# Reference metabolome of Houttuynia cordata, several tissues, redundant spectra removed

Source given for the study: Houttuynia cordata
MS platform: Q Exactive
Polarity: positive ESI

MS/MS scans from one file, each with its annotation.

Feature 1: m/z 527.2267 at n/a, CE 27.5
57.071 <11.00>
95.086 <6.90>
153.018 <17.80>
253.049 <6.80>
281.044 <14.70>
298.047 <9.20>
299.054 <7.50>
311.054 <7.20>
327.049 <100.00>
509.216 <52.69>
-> Composition C29H35O9+; not identified further.
Peak assignments: 509.216 C29H33O8+ (H2O lost); 327.049 C17H11O7+; 311.054 C17H11O6+; 299.054 C16H11O6+; 281.044 C16H9O5+; 253.049 C15H9O4+; 153.018 C7H5O4+; 95.086 C7H11+; 57.071 C4H9+

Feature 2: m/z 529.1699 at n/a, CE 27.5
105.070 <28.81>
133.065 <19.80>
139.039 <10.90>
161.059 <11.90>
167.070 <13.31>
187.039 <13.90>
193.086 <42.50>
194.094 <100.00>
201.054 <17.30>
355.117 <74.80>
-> Ion formula probably C27H29O11+.
Peak assignments: 355.117 C20H19O6+; 201.054 C12H9O3+; 194.094 C11H14O3+•; 193.086 C11H13O3+; 187.039 C11H7O3+; 167.070 C9H11O3+; 161.059 C10H9O2+; 139.039 C7H7O3+; 133.065 C9H9O+; 105.070 C8H9+

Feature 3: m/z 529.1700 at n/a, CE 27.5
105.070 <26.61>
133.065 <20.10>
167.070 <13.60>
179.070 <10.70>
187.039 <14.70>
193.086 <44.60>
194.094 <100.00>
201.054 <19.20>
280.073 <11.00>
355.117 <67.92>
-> Ion formula probably C27H29O11+.
Peak assignments: 355.117 C20H19O6+; 280.073 C17H12O4+•; 201.054 C12H9O3+; 194.094 C11H14O3+•; 193.086 C11H13O3+; 187.039 C11H7O3+; 179.070 C10H11O3+; 167.070 C9H11O3+; 133.065 C9H9O+; 105.070 C8H9+

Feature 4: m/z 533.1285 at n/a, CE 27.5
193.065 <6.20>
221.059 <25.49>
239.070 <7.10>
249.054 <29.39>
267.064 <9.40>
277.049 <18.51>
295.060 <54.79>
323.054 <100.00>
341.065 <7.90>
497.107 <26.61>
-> C25H25O13+; most likely C25H24O13 as [M+H]+. No structure assigned.
Peak assignments: 497.107 C25H21O11+ (2 H2O lost); 341.065 C18H13O7+; 323.054 C18H11O6+; 295.060 C17H11O5+; 277.049 C17H9O4+; 249.054 C16H9O3+; 239.070 C15H11O3+; 221.059 C15H9O2+; 193.065 C14H9O+

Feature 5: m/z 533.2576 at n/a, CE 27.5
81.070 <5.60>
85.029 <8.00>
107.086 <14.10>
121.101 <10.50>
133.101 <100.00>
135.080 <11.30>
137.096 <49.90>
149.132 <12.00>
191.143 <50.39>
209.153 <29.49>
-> Composition C25H41O12+; not identified further.
Peak assignments: 209.153 C13H21O2+; 191.143 C13H19O+; 149.132 C11H17+; 137.096 C9H13O+; 135.080 C9H11O+; 133.101 C10H13+; 121.101 C9H13+; 107.086 C8H11+; 85.029 C4H5O2+; 81.070 C6H9+

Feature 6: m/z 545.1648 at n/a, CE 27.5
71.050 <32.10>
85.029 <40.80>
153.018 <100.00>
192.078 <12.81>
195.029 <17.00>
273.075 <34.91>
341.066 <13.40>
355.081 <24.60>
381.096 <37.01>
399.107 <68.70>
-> C27H29O12+; most likely C27H28O12 as [M+H]+. No structure assigned.
Peak assignments: 399.107 C21H19O8+; 381.096 C21H17O7+; 355.081 C19H15O7+; 341.066 C18H13O7+; 273.075 C15H13O5+; 195.029 C9H7O5+; 192.078 C11H12O3+•; 153.018 C7H5O4+; 85.029 C4H5O2+; 71.050 C4H7O+

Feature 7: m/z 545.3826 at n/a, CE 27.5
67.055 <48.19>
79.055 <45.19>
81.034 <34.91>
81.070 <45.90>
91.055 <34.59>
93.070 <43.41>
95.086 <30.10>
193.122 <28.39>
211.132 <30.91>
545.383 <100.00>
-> Composition C33H53O6+; not identified further.
Peak assignments: 545.383 C33H53O6+ precursor; 211.132 C12H19O3+; 193.122 C12H17O2+; 95.086 C7H11+; 93.070 C7H9+; 91.055 C7H7+; 81.070 C6H9+; 81.034 C5H5O+; 79.055 C6H7+; 67.055 C5H7+

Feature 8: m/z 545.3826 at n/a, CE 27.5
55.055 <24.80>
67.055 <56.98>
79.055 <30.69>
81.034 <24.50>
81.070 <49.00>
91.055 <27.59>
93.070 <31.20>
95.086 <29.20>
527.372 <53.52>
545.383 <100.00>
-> Composition C33H53O6+; not identified further.
Peak assignments: 545.383 C33H53O6+ precursor; 527.372 C33H51O5+ (H2O lost); 95.086 C7H11+; 93.070 C7H9+; 91.055 C7H7+; 81.070 C6H9+; 81.034 C5H5O+; 79.055 C6H7+; 67.055 C5H7+; 55.055 C4H7+

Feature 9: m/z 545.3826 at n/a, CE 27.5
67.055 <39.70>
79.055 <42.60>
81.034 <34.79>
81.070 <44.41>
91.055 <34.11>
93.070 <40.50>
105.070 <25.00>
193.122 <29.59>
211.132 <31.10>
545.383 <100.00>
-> Composition C33H53O6+; not identified further.
Peak assignments: 545.383 C33H53O6+ precursor; 211.132 C12H19O3+; 193.122 C12H17O2+; 105.070 C8H9+; 93.070 C7H9+; 91.055 C7H7+; 81.070 C6H9+; 81.034 C5H5O+; 79.055 C6H7+; 67.055 C5H7+

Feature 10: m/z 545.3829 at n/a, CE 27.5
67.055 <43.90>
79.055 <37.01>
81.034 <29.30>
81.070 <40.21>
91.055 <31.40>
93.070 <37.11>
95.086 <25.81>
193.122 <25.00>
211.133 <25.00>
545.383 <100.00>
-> Composition C33H53O6+; not identified further.
Peak assignments: 545.383 C33H53O6+ precursor; 211.133 C12H19O3+; 193.122 C12H17O2+; 95.086 C7H11+; 93.070 C7H9+; 91.055 C7H7+; 81.070 C6H9+; 81.034 C5H5O+; 79.055 C6H7+; 67.055 C5H7+

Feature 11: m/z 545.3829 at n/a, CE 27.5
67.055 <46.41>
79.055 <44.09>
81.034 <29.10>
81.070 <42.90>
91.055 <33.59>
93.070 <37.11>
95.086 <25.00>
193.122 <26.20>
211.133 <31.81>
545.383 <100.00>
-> Composition C33H53O6+; not identified further.
Peak assignments: 545.383 C33H53O6+ precursor; 211.133 C12H19O3+; 193.122 C12H17O2+; 95.086 C7H11+; 93.070 C7H9+; 91.055 C7H7+; 81.070 C6H9+; 81.034 C5H5O+; 79.055 C6H7+; 67.055 C5H7+

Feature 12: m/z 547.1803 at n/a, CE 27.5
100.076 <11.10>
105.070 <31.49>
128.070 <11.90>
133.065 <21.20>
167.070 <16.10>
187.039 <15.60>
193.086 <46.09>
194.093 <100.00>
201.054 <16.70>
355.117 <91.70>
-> C27H31O12+; most likely C27H30O12 as [M+H]+. No structure assigned.
Peak assignments: 355.117 C20H19O6+; 201.054 C12H9O3+; 194.093 C11H14O3+•; 193.086 C11H13O3+; 187.039 C11H7O3+; 167.070 C9H11O3+; 133.065 C9H9O+; 105.070 C8H9+

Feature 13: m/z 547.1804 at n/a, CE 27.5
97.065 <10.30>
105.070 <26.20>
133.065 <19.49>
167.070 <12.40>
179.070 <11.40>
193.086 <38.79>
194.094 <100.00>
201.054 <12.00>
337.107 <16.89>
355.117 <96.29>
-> C27H31O12+; most likely C27H30O12 as [M+H]+. No structure assigned.
Peak assignments: 355.117 C20H19O6+; 337.107 C20H17O5+; 201.054 C12H9O3+; 194.094 C11H14O3+•; 193.086 C11H13O3+; 179.070 C10H11O3+; 167.070 C9H11O3+; 133.065 C9H9O+; 105.070 C8H9+; 97.065 C6H9O+

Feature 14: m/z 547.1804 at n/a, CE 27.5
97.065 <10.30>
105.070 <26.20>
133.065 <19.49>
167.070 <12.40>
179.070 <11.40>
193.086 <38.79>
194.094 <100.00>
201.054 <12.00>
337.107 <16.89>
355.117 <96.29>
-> C27H31O12+; most likely C27H30O12 as [M+H]+. No structure assigned.
Peak assignments: 355.117 C20H19O6+; 337.107 C20H17O5+; 201.054 C12H9O3+; 194.094 C11H14O3+•; 193.086 C11H13O3+; 179.070 C10H11O3+; 167.070 C9H11O3+; 133.065 C9H9O+; 105.070 C8H9+; 97.065 C6H9O+

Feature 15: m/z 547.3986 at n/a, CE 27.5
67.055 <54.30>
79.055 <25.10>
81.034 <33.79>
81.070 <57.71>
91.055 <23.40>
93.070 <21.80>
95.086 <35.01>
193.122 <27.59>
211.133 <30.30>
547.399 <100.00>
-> Ion formula probably C33H55O6+.
Peak assignments: 547.399 C33H55O6+ precursor; 211.133 C12H19O3+; 193.122 C12H17O2+; 95.086 C7H11+; 93.070 C7H9+; 91.055 C7H7+; 81.070 C6H9+; 81.034 C5H5O+; 79.055 C6H7+; 67.055 C5H7+

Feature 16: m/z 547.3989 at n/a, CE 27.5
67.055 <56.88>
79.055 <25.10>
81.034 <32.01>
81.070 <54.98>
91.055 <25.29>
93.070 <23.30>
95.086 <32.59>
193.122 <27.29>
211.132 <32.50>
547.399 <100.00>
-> Ion formula probably C33H55O6+.
Peak assignments: 547.399 C33H55O6+ precursor; 211.132 C12H19O3+; 193.122 C12H17O2+; 95.086 C7H11+; 93.070 C7H9+; 91.055 C7H7+; 81.070 C6H9+; 81.034 C5H5O+; 79.055 C6H7+; 67.055 C5H7+

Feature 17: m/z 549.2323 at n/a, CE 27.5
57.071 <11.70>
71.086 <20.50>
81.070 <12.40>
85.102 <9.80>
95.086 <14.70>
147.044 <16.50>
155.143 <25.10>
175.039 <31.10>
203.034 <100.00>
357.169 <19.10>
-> Best formula C28H36O11 as [M+H]+; not identified further.
Peak assignments: 357.169 C21H25O5+; 203.034 C11H7O4+; 175.039 C10H7O3+; 155.143 C10H19O+; 147.044 C9H7O2+; 95.086 C7H11+; 85.102 C6H13+; 81.070 C6H9+; 71.086 C5H11+; 57.071 C4H9+

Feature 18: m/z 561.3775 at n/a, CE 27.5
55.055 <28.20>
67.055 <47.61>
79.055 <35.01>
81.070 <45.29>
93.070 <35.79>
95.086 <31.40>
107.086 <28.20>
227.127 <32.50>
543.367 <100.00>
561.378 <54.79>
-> Composition C33H53O7+; not identified further.
Peak assignments: 561.378 C33H53O7+ precursor; 543.367 C33H51O6+ (H2O lost); 227.127 C12H19O4+; 107.086 C8H11+; 95.086 C7H11+; 93.070 C7H9+; 81.070 C6H9+; 79.055 C6H7+; 67.055 C5H7+; 55.055 C4H7+

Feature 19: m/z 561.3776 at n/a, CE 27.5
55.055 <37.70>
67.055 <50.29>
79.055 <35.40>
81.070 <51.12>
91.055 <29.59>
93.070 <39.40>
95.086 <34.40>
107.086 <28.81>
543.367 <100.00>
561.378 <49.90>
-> Composition C33H53O7+; not identified further.
Peak assignments: 561.378 C33H53O7+ precursor; 543.367 C33H51O6+ (H2O lost); 107.086 C8H11+; 95.086 C7H11+; 93.070 C7H9+; 91.055 C7H7+; 81.070 C6H9+; 79.055 C6H7+; 67.055 C5H7+; 55.055 C4H7+

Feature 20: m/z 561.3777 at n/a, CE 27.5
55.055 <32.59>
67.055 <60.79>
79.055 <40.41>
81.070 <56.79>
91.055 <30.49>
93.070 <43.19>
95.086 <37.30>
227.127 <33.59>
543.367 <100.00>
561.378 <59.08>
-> Composition C33H53O7+; not identified further.
Peak assignments: 561.378 C33H53O7+ precursor; 543.367 C33H51O6+ (H2O lost); 227.127 C12H19O4+; 95.086 C7H11+; 93.070 C7H9+; 91.055 C7H7+; 81.070 C6H9+; 79.055 C6H7+; 67.055 C5H7+; 55.055 C4H7+

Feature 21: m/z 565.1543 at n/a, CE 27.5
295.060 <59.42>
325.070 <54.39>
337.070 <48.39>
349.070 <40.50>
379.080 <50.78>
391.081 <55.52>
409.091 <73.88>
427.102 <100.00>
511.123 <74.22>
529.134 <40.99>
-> Isoschaftoside, C26H28O14, [M+H]+, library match (level 2). SMILES O=c1cc(-c2ccc(O)cc2)oc2c(C3OC(CO)C(O)C(O)C3O)c(O)c(C3OCC(O)C(O)C3O)c(O)c12 The spectrum does not separate it from Schaftoside (O=c1cc(-c2ccc(O)cc2)oc2c(C3OCC(O)C(O)C3O)c(O)c(C3OC(CO)C(O)C(O)C3O)c(O)c12).
Peak assignments: 529.134 C26H25O12+ (2 H2O lost); 511.123 C26H23O11+ (3 H2O lost); 427.102 C22H19O9+; 337.070 C19H13O6+; 325.070 C18H13O6+; 295.060 C17H11O5+

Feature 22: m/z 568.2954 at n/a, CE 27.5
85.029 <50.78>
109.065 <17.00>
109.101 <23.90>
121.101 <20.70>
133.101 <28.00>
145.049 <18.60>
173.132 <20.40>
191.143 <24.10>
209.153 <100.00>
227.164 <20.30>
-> C25H46NO13+; most likely C25H42O13 as [M+NH4]+. No structure assigned.
Peak assignments: 227.164 C13H23O3+; 209.153 C13H21O2+; 191.143 C13H19O+; 173.132 C13H17+; 145.049 C6H9O4+; 133.101 C10H13+; 121.101 C9H13+; 109.101 C8H13+; 109.065 C7H9O+; 85.029 C4H5O2+

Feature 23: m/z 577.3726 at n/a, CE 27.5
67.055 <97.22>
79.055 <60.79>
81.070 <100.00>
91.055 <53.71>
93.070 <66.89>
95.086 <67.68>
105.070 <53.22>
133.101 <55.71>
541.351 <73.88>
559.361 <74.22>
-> Composition C33H53O8+; not identified further.
Peak assignments: 541.351 C33H49O6+ (2 H2O lost); 133.101 C10H13+; 105.070 C8H9+; 95.086 C7H11+; 93.070 C7H9+; 91.055 C7H7+; 81.070 C6H9+; 79.055 C6H7+; 67.055 C5H7+

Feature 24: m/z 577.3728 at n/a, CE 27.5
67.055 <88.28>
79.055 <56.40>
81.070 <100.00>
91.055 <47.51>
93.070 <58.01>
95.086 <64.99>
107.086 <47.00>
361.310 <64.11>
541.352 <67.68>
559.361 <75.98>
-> Composition C33H53O8+; not identified further.
Peak assignments: 541.352 C33H49O6+ (2 H2O lost); 361.310 C24H41O2+; 107.086 C8H11+; 95.086 C7H11+; 93.070 C7H9+; 91.055 C7H7+; 81.070 C6H9+; 79.055 C6H7+; 67.055 C5H7+

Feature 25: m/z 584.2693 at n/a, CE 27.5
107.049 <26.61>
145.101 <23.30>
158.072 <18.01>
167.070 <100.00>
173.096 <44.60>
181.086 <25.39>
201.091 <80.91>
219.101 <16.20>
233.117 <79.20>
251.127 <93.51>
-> C28H42NO12+; most likely C28H38O12 as [M+NH4]+. No structure assigned. Class: Lignan glycosides.
Peak assignments: 251.127 C14H19O4+; 233.117 C14H17O3+; 219.101 C13H15O3+; 201.091 C13H13O2+; 181.086 C10H13O3+; 173.096 C12H13O+; 167.070 C9H11O3+; 158.072 C11H10O+•; 145.101 C11H13+; 107.049 C7H7O+
Possible structures for C28H38O12 [M+NH4]+ (probability): COc1cc(C2OC(c3cc(OC)c(OC4OC(CO)C(O)C(O)C4O)c(OC)c3)C(C)C2C)cc(OC)c1O (in silico), p=0.18; something else, p=0.82

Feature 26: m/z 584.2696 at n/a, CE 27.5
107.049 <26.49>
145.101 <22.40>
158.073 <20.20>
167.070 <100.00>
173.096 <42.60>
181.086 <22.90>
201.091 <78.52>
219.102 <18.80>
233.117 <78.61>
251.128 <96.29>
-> C28H42NO12+; most likely C28H38O12 as [M+NH4]+. No structure assigned. Class: Lignan glycosides.
Peak assignments: 251.128 C14H19O4+; 233.117 C14H17O3+; 219.102 C13H15O3+; 201.091 C13H13O2+; 181.086 C10H13O3+; 173.096 C12H13O+; 167.070 C9H11O3+; 158.073 C11H10O+•; 145.101 C11H13+; 107.049 C7H7O+
Possible structures for C28H38O12 [M+NH4]+ (probability): COc1cc(C2OC(c3cc(OC)c(OC4OC(CO)C(O)C(O)C4O)c(OC)c3)C(C)C2C)cc(OC)c1O (in silico), p=0.18; something else, p=0.82

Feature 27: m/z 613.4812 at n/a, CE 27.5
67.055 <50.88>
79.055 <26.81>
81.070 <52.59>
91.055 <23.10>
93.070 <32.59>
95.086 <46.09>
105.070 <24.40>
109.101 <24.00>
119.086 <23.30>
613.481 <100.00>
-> C39H65O5+; most likely C39H64O5 as [M+H]+. No structure assigned.
Peak assignments: 613.481 C39H65O5+ precursor; 119.086 C9H11+; 109.101 C8H13+; 105.070 C8H9+; 95.086 C7H11+; 93.070 C7H9+; 91.055 C7H7+; 81.070 C6H9+; 79.055 C6H7+; 67.055 C5H7+

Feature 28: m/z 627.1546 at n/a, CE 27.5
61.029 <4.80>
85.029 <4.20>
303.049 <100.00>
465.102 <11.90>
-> [M+H]+ of C27H30O17: Quercetin 3-O-sophoroside, O=c1c(OC2OC(CO)C(O)C(O)C2OC2OC(CO)C(O)C(O)C2O)c(-c2ccc(O)c(O)c2)oc2cc(O)cc(O)c12, or an isomer much like it.
Peak assignments: 465.102 C21H21O12+; 303.049 C15H11O7+; 85.029 C4H5O2+; 61.029 C2H5O2+
Possible structures for C27H30O17 [M+H]+ (probability): q-Gal-glu, O=c1c(OC2OC(CO)C(O)C(O)C2O)c(-c2ccc(O)c(O)c2)oc2cc(OC3OC(CO)C(O)C(O)C3O)cc(O)c12, p=0.24; Quercetin 3-gentiobioside, O=c1c(OC2OC(COC3OC(CO)C(O)C(O)C3O)C(O)C(O)C2O)c(-c2ccc(O)c(O)c2)oc2cc(O)cc(O)c12, p=0.07; Quercetin 3-O-sophoroside, O=c1c(OC2OC(CO)C(O)C(O)C2OC2OC(CO)C(O)C(O)C2O)c(-c2ccc(O)c(O)c2)oc2cc(O)cc(O)c12, p=0.07; Quercetin-3,4'-O-di-beta-glucoside, O=c1c(OC2OC(CO)C(O)C(O)C2O)c(-c2ccc(OC3OC(CO)C(O)C(O)C3O)c(O)c2)oc2cc(O)cc(O)c12, p=0.04; Quercetin 3-beta-laminaribioside, O=c1c(OC2OC(CO)C(O)C(OC3OC(CO)C(O)C(O)C3O)C2O)c(-c2ccc(O)c(O)c2)oc2cc(O)cc(O)c12, p=0.04; something else, p=0.54

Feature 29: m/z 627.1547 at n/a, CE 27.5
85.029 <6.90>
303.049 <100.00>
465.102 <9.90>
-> C27H30O17, seen as [M+H]+. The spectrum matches Quercetin 3-O-sophoroside, O=c1c(OC2OC(CO)C(O)C(O)C2OC2OC(CO)C(O)C(O)C2O)c(-c2ccc(O)c(O)c2)oc2cc(O)cc(O)c12 (MSI level 2). Ambiguous: Quercetin 3-gentiobioside (O=c1c(OC2OC(COC3OC(CO)C(O)C(O)C3O)C(O)C(O)C2O)c(-c2ccc(O)c(O)c2)oc2cc(O)cc(O)c12) fits too.
Peak assignments: 303.049 C15H11O7+; 85.029 C4H5O2+

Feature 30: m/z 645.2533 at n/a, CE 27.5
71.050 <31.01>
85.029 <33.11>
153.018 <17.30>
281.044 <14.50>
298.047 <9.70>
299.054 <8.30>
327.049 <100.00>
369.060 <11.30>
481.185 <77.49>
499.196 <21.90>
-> C33H41O13+; most likely C33H40O13 as [M+H]+. No structure assigned.
Peak assignments: 499.196 C27H31O9+; 481.185 C27H29O8+; 369.060 C19H13O8+; 327.049 C17H11O7+; 299.054 C16H11O6+; 281.044 C16H9O5+; 153.018 C7H5O4+; 85.029 C4H5O2+; 71.050 C4H7O+

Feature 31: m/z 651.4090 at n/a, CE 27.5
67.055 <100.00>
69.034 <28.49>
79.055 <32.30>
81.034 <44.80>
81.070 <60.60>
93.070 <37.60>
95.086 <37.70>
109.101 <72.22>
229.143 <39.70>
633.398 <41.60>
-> Composition C36H59O10+; not identified further.
Peak assignments: 633.398 C36H57O9+ (H2O lost); 229.143 C12H21O4+; 109.101 C8H13+; 95.086 C7H11+; 93.070 C7H9+; 81.070 C6H9+; 81.034 C5H5O+; 79.055 C6H7+; 69.034 C4H5O+; 67.055 C5H7+

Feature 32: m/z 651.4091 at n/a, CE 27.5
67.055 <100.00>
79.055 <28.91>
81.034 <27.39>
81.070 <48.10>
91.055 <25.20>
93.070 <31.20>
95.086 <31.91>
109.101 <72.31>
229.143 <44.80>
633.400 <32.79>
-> Composition C36H59O10+; not identified further.
Peak assignments: 633.400 C36H57O9+ (H2O lost); 229.143 C12H21O4+; 109.101 C8H13+; 95.086 C7H11+; 93.070 C7H9+; 91.055 C7H7+; 81.070 C6H9+; 81.034 C5H5O+; 79.055 C6H7+; 67.055 C5H7+

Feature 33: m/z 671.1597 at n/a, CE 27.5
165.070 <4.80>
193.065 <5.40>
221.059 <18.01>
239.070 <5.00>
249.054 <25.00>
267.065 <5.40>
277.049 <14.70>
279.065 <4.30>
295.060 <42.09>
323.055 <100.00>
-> Ion formula probably C32H31O16+.
Peak assignments: 323.055 C18H11O6+; 295.060 C17H11O5+; 279.065 C17H11O4+; 277.049 C17H9O4+; 267.065 C16H11O4+; 249.054 C16H9O3+; 239.070 C15H11O3+; 221.059 C15H9O2+; 193.065 C14H9O+; 165.070 C13H9+

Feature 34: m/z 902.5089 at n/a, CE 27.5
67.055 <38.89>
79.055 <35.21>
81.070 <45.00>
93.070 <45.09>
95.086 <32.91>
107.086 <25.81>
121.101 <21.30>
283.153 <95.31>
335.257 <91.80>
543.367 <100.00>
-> C45H76NO17+; most likely C45H72O17 as [M+NH4]+. No structure assigned.
Peak assignments: 543.367 C33H51O6+; 335.257 C21H35O3+; 283.153 C15H23O5+; 121.101 C9H13+; 107.086 C8H11+; 95.086 C7H11+; 93.070 C7H9+; 81.070 C6H9+; 79.055 C6H7+; 67.055 C5H7+
